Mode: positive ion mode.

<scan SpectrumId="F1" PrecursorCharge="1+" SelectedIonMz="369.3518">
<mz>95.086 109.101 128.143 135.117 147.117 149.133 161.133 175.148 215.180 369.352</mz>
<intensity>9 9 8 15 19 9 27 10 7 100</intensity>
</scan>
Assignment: The ion is C27H45+.
Peaks: m/z 369.352 precursor; m/z 215.180 C16H23+; m/z 175.148 C13H19+; m/z 161.133 C12H17+; m/z 149.133 C11H17+; m/z 147.117 C11H15+; m/z 135.117 C10H15+; m/z 109.101 C8H13+; m/z 95.086 C7H11+

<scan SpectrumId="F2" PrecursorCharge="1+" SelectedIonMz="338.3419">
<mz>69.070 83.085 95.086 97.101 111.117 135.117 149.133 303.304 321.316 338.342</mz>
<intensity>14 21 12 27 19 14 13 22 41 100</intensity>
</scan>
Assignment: Likely formula C22H43NO ([M+H]+, ion C22H44NO+). Likely class: Fatty Acyls.
Peaks: m/z 338.342 precursor; m/z 321.316 C22H41O+ loss of NH3; m/z 303.304 C22H39+ loss of H2O + NH3; m/z 149.133 C11H17+; m/z 135.117 C10H15+; m/z 111.117 C8H15+; m/z 97.101 C7H13+; m/z 95.086 C7H11+; m/z 83.085 C6H11+; m/z 69.070 C5H9+

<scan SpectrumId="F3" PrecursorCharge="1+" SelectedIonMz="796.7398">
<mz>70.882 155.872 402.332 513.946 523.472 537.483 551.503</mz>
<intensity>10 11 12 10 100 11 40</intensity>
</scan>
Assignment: Level 3: TG 46:0 | C49H94O6 | [M+NH4]+.
Peaks: m/z 551.503 C35H67O4+; m/z 523.472 C33H63O4+

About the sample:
Source: Homo sapiens
Instrument: Thermo Q Exactive Orbitrap
Extract: butanol-methanol 1:1
Material: prostate cancer cells
Strain: 22Rv1
Genotype: THEM6 knockout 1 (CRISPR)
Run details: condition: 22rv1_T6_KO1; chromatography: Reversed phase; Acquity CSH C18 (100 x 2.1mm, 1.7um)
Study: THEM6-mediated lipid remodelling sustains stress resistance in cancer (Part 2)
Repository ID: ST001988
